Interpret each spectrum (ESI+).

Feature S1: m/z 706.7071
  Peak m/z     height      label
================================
   81.0695         43    C6H9+
   83.0854         65   C6H11+
   85.1012         21   C6H13+
   95.0853        100   C7H11+
   97.1009         70   C7H13+
  109.1009         82   C8H13+
  111.1168         49   C8H15+
  123.1168         40   C9H15+
  137.1326         27  C10H17+
  389.4124         35
What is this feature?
Ion formula C46H92NO3+; adduct and structure open. Elutes at 1231 s. CE 30.

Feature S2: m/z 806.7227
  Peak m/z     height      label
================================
   95.0853         29   C7H11+
  109.1010         23   C8H13+
  121.1010         18   C9H13+
  521.4564        100 C33H61O4+
  535.4715         17 C34H63O4+
  547.4715         31 C35H63O4+
  549.4875         78 C35H65O4+
  563.5032         22 C36H67O4+
  575.5029         18 C37H67O4+
  577.5192         18 C37H69O4+
What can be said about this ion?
Lipid: TG 47:2 (C50H92O6, [M+NH4]+). Only the total of carbons and double bonds is known. Elutes at 1240 s. CE 30.

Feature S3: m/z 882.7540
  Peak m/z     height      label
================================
   95.0854         29   C7H11+
  109.1009         21   C8H13+
  117.0696         18    C9H9+
  119.0853         19   C9H11+
  121.1009         18   C9H13+
  131.0853         25  C10H11+
  201.1637         34  C15H21+
  313.2735         23 C19H37O3+
  325.2735         23 C20H37O3+
  563.5031        100 C36H67O4+
Best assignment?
Best ion formula, uncertain: C56H100NO6+. Elutes at 1242 s. CE 30.

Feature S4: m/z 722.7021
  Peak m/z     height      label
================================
   81.0700         10    C6H9+
   83.0854         55   C6H11+
   85.1011         33   C6H13+
   95.0854          8   C7H11+
   97.1009        100   C7H13+
  111.1166         76   C8H15+
  125.1323         41   C9H17+
  139.1486         12  C10H19+
  247.2414          9  C18H31+
  265.2545         14
Annotation?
Best ion formula, uncertain: C46H92NO4+. Elutes at 1243 s. CE 30.

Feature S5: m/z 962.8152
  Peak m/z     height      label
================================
  107.0854         45   C8H11+
  109.1009         37   C8H13+
  121.1014         27   C9H13+
  135.1172         36  C10H15+
  161.1326         29  C12H17+
  293.9148         24
  609.8957         24
  639.5355        100 C42H71O4+
  641.5489        100 C42H73O4+
  649.5184         67 C43H69O4+
Identity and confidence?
[M+NH4]+ of TG 59:8, C62H104O6 (rule-based lipid annotation). Elutes at 1250 s. CE 30.

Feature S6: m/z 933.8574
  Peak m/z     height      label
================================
  102.1277        100  C6H16N+
  144.0276         20
  231.1270         22
  459.8255         23
  791.5704         26
What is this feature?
Ion formula C58H113N2O6+; adduct and structure open. This ion alone may not settle the call. Elutes at 1250 s. CE 30.

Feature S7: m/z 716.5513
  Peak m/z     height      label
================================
   88.1120         39
   89.0597        100  C4H9O2+
   89.0812         26
   96.0293         27
  133.0863         86 C6H13O3+
  177.1125         40 C8H17O4+
  288.7672         28
Best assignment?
Ion formula C36H78NO12+; adduct and structure open. Class: Organooxygen compounds. Elutes at 1253 s. CE 30.

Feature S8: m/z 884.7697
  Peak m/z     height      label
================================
   95.0854         53   C7H11+
  117.0701         33    C9H9+
  119.0856         28   C9H11+
  131.0854         36  C10H11+
  133.1013         29  C10H13+
  201.1637         33  C15H21+
  250.2532        100 C17H32N+
  313.2744         38
  563.5003         29
  565.5142         95
Best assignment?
Ion formula C56H102NO6+; adduct and structure open. Class: Glycerolipids. Elutes at 1254 s. CE 30.

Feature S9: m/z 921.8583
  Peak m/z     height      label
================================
  102.1272        100  C6H16N+
  103.1314         21
  109.1022         19
  219.0443         13
  336.1790         17
  379.4299         17  C27H55+
  690.2186         15
  718.8506         17
Which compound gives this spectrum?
Ion formula C57H113N2O6+; adduct and structure open. This ion alone may not settle the call. Elutes at 1255 s. CE 30.

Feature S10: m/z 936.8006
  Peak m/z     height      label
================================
  109.1009         22   C8H13+
  121.1009         20   C9H13+
  131.0853         26  C10H11+
  135.1167         18  C10H15+
  201.1636         33  C15H21+
  339.2891         25 C21H39O3+
  353.3047         25 C22H41O3+
  617.5499        100 C40H73O4+
  623.5032         22 C41H67O4+
  637.5185         19 C42H69O4+
Identity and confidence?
Likely formula C60H102O6 ([M+NH4]+, ion C60H106NO6+). Class: Glycerolipids. Elutes at 1255 s. CE 30.

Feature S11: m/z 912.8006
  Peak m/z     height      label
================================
  102.1275         45
  109.1010         40   C8H13+
  121.1010         41   C9H13+
  591.5343        100 C38H71O4+
  599.5034         80 C39H67O4+
  611.5033         32 C40H67O4+
  613.5186         51 C40H69O4+
  617.5511         49 C40H73O4+
  627.5345         43 C41H71O4+
  639.5350         39 C42H71O4+
Which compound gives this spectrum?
Ion formula C58H106NO6+; adduct and structure open. Class: Glycerolipids. Elutes at 1260 s. CE 30.

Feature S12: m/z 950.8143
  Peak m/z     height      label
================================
  109.1009         20   C8H13+
  117.0696         18    C9H9+
  121.1011         20   C9H13+
  131.0853         25  C10H11+
  135.1166         19  C10H15+
  201.1636         36  C15H21+
  267.2109         18  C20H27+
  353.3049         56 C22H41O3+
  631.5661        100 C41H75O4+
  637.5187         45
Which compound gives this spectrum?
Ion formula C59H109NNaO6+; adduct and structure open. This ion alone may not settle the call. Elutes at 1262 s. CE 30.

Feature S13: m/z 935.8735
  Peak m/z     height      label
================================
  102.1275        100  C6H16N+
  103.1313         16
  104.9096          6
  262.0189          6
  361.7657          6
Which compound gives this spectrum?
Ion formula C58H115N2O6+; adduct and structure open. This ion alone may not settle the call. Elutes at 1264 s. CE 30.

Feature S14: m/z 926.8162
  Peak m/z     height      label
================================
   97.1010         19   C7H13+
  107.0853         18   C8H11+
  109.1009         30   C8H13+
  121.1010         33   C9H13+
  135.1167         25  C10H15+
  289.2527         18 C20H33O+
  603.5347         85 C39H71O4+
  605.5502         24 C39H73O4+
  613.5185        100 C40H69O4+
  641.5507         71 C42H73O4+
Identity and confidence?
Lipid: TG 56:5 (C59H104O6, [M+NH4]+). Only the total of carbons and double bonds is known. Elutes at 1264 s. CE 30.

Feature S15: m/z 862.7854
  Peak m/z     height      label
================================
   95.0853         48   C7H11+
   97.1010         25   C7H13+
  109.1010         28   C8H13+
  550.4915         36
  551.4944         30
  576.5067         28
  577.5148         56
  578.5221        100
  579.5251        100
  605.5406         27
Identity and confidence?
Level 3: TG 51:2 | C54H100O6 | [M+NH4]+. Elutes at 1268 s. CE 30.

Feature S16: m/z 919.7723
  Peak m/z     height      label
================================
  111.0437         86  C6H7O2+
  618.5515         33
  619.5415         33 C41H72NaO2+
  919.7830        100
Annotation?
Best ion formula, uncertain: C58H104NaO6+. Elutes at 1270 s. CE 30.

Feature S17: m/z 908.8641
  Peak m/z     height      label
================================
   97.1014         26   C7H13+
  102.1278        100
  339.2894         30 C21H39O3+
  425.2496         25
  533.5457         28
  623.5090         39
  889.4719         26
Identity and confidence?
Ion formula C57H114NO6+; adduct and structure open. Elutes at 1271 s. CE 30.

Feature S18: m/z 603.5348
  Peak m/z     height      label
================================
   67.0540         14    C5H7+
   69.0697         16    C5H9+
   81.0699         25    C6H9+
   83.0854         29   C6H11+
   95.0856         20   C7H11+
   97.1011         25   C7H13+
  109.1010         22   C8H13+
  121.1014         17   C9H13+
  135.1162         18  C10H15+
  603.5360        100 C39H71O4+ precursor
Annotation?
Likely formula C39H72O5 ([M+H-H2O]+, ion C39H71O4+). Class: Glycerolipids. Elutes at 1273 s. CE 30.

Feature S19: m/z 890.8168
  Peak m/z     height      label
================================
   95.0853         27   C7H11+
   97.1010         14   C7H13+
  109.1009         21   C8H13+
  123.1166         11   C9H15+
  577.5187        100 C37H69O4+
  589.5190         28 C38H69O4+
  591.5345         57 C38H71O4+
  603.5347         37 C39H71O4+
  605.5503         67 C39H73O4+
  617.5500         39 C40H73O4+
What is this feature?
triacylglycerol; TG 53:2; C56H104O6; [M+NH4]+. Elutes at 1277 s. CE 30.

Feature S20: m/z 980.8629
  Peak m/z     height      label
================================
  109.1005         30   C8H13+
  111.0438        100  C6H7O2+
  111.1164         12   C8H15+
  123.1171         15   C9H15+
  145.1013         13  C11H13+
  267.2680         14 C18H35O+
  339.2896         15 C21H39O3+
  377.3069         19 C27H39N+•
  661.6137         31 C43H81O4+
  679.5909         41
Best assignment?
Best ion formula, uncertain: C63H114NO6+. Elutes at 1279 s. CE 30.

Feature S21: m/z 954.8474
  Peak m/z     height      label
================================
  105.0699         42    C8H9+
  109.1010         34   C8H13+
  119.0850         27   C9H11+
  131.0852         22  C10H11+
  133.1018         26  C10H13+
  171.1168         22  C13H15+
  201.1639         49  C15H21+
  327.7187         23
  635.5988        100 C44H77NO+•
Identity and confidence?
Ion formula C61H112NO6+; adduct and structure open. Class: Glycerolipids. Elutes at 1282 s. CE 30.

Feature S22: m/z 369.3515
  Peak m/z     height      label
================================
   81.0697         13    C6H9+
   95.0853         19   C7H11+
  109.1010         22   C8H13+
  135.1166         25  C10H15+
  147.1167         39  C11H15+
  149.1323         15  C11H17+
  161.1324         40  C12H17+
  175.1480         16  C13H19+
  215.1790         12  C16H23+
  369.3514        100 C27H45+ precursor
What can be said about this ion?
Ion formula C27H45+; adduct and structure open. Class: Steroids and steroid derivatives. Elutes at 1287 s. CE 30.

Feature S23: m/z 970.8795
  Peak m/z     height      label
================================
  107.0855         35   C8H11+
  109.1008         39   C8H13+
  121.1015         50   C9H13+
  243.2101         34  C18H27+
  613.5180         41 C40H69O4+
  641.5487         43 C42H73O4+
  647.5970         92 C42H79O4+
  657.5801        100 C43H77O4+
  675.6277         53 C44H83O4+
  685.6055         41
Annotation?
Ion formula C62H116NO6+; adduct and structure open. Class: Glycerolipids. Elutes at 1291 s. CE 30.

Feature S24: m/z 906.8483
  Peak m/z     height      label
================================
   95.0853         27   C7H11+
   97.1010         16   C7H13+
  109.1009         20   C8H13+
  577.5189         31 C37H69O4+
  593.5502         40 C38H73O4+
  605.5501        100 C39H73O4+
  607.5654         44 C39H75O4+
  619.5656         42 C40H75O4+
  621.5814         22 C40H77O4+
  633.5810         21 C41H77O4+
Which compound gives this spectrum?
Lipid: TG 54:1 (C57H108O6, [M+NH4]+). Sum composition; the individual chains are not resolved. Elutes at 1292 s. CE 30.

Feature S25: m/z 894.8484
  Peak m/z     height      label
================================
   95.0852         32   C7H11+
   97.1014         13   C7H13+
  109.1015         22   C8H13+
  537.4921         18
  565.5198         36 C36H69O4+
  579.5332         11 C37H71O4+
  593.5506        100 C38H73O4+
  607.5676         78
  621.5844         40
  635.6001         24
Which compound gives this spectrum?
Lipid: TG 53:0 (C56H108O6, [M+NH4]+). Only the total of carbons and double bonds is known. Elutes at 1295 s. CE 30.

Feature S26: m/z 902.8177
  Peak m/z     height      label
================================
   95.0856         33   C7H11+
   97.1007         43   C7H13+
  109.1009         24   C8H13+
  111.1168         24   C8H15+
  121.1016         22   C9H13+
  589.5554         67 C39H73O3+
  603.5370         66
  605.5860        100 C40H77O3+
  615.5355         43 C40H71O4+
  617.5536         72
What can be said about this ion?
Likely formula C57H104O6 ([M+NH4]+, ion C57H108NO6+). Class: Glycerolipids. Elutes at 1296 s. CE 30.

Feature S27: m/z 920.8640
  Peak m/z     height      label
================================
   97.1010         26   C7H13+
  109.1009         34   C8H13+
  563.5027         36 C36H67O4+
  577.5177         31 C37H69O4+
  591.5348         48 C38H71O4+
  607.5657         68 C39H75O4+
  619.5665        100 C40H75O4+
  633.5834         28
  635.5967         63 C41H79O4+
  647.5982         56 C42H79O4+
Annotation?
Level 3: TG 55:1 | C58H110O6 | [M+NH4]+. Only the total of carbons and double bonds is known. Elutes at 1298 s. CE 30.

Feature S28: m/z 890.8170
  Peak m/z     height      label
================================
   95.0855         22   C7H11+
   97.1011         24   C7H13+
  111.1172         11   C8H15+
  123.1165         12   C9H15+
  577.5552         80 C38H73O3+
  578.5565         12
  591.5492         25
  603.5361         65
  604.5367         18
  605.5872        100 C40H77O3+
Best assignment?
Likely formula C56H104O6 ([M+NH4]+, ion C56H108NO6+). Class: Glycerolipids. Elutes at 1302 s. CE 30.

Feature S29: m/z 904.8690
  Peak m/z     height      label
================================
   95.0854         16   C7H11+
   97.1010         14   C7H13+
  109.1009         12   C8H13+
  111.1167         10   C8H15+
  591.5712         67 C39H75O3+
  603.5365          9
  605.5867        100 C40H77O3+
  606.5901          8
  617.5507         44
  619.5781         11
Which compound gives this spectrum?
Best ion formula, uncertain: C58H114NO5+. Elutes at 1306 s. CE 30.

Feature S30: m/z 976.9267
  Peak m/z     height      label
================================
  314.1943         27
  619.5667        100 C40H75O4+
  647.5981         41 C42H79O4+
  663.6354         38
  675.6268         81 C44H83O4+
  691.6668         94
  958.6880         33
Annotation?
Likely formula C62H118O6 ([M+NH4]+, ion C62H122NO6+). Class: Glycerolipids. Elutes at 1318 s. CE 30.

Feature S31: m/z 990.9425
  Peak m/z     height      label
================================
  109.1009         48   C8H13+
  234.7488         49
  563.5060         69
  577.5212         68
  705.6738        100 C46H89O4+
  717.6735         83 C47H89O4+
Identity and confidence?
Likely formula C63H120O6 ([M+NH4]+, ion C63H124NO6+). Class: Glycerolipids. Elutes at 1322 s. CE 30.

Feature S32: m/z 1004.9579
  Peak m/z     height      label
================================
  133.9717         31
  171.9613         37
  316.2988         38 C22H38N+
  577.5216         89
  705.6613         41
  717.6732         48 C47H89O4+
  719.6887        100 C47H91O4+
Annotation?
Ion formula C64H126NO6+; adduct and structure open. Class: Glycerolipids. Elutes at 1323 s. CE 30.

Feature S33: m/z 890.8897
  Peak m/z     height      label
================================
  311.2935         78 C20H39O2+
  550.0962         17
  584.0433         16
  588.0263         14
  606.6191         46 C40H80NO2+
  890.8859        100 C58H116NO4+ precursor
Identity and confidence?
Ion formula C58H116NO4+; adduct and structure open. Elutes at 1330 s. CE 30.

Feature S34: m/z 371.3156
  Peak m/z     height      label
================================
   73.1031         26
   80.9489         28
   88.1120         39
   93.9889         30
  101.0589         34  C5H9O2+
  111.0445         42  C6H7O2+
  129.0546        100  C6H9O3+
  147.0644         36 C6H11O4+
  249.9113         33
What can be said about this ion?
Ion formula C22H43O4+; adduct and structure open. Elutes at 1364 s. CE 30.

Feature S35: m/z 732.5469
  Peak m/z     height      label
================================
   82.1064         23
   89.0599        100  C4H9O2+
  133.0862         61 C6H13O3+
  177.1144         23 C11H15NO+•
  411.2335         25
  479.7001         27
Best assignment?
Ion formula C36H78NO13+; adduct and structure open. Class: Organooxygen compounds. Elutes at 1513 s. CE 30.

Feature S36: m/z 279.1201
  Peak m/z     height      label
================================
   52.0750         17
   79.0828         16
   89.9055         16
  149.0232        100  C8H5O3+
  279.1206         55 C13H20NaO5+ precursor
What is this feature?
Likely formula C13H20O5 ([M+Na]+, ion C13H20NaO5+). This ion alone may not settle the call. Elutes at 1591 s. CE 30.

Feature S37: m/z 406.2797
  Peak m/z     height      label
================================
   88.1120         86  C5H14N+
   97.0652        100   C6H9O+
  123.0805         95  C8H11O+
  137.0963         54  C9H13O+
Best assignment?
Ion formula C20H40NO7+; adduct and structure open. Elutes at 1660 s. CE 30.

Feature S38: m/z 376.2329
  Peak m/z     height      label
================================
   59.0603         44
   74.0962         37
   88.1119        100
   97.0646         68   C6H9O+
   99.0438         81  C5H7O2+
  101.0595         42  C5H9O2+
  113.0595         62  C6H9O2+
  115.0751         39 C6H11O2+
  123.0803         46  C8H11O+
  157.0858         30 C8H13O3+
Annotation?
Best ion formula, uncertain: C18H34NO7+. Elutes at 1661 s. CE 30.

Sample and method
Organism or sample type: Caenorhabditis elegans
Acquired on: Thermo Orbitrap ID-X Tribrid
Method: positive mode lipidomics, C18
Medium: NGM plates with OP50, 51 mM NaCl
Material: whole worms (day 1 adults)
Genotype: osm-8(dr170) mutant
Time: day 1 adult
This injection: sample source: C.Elegans tissue
Study: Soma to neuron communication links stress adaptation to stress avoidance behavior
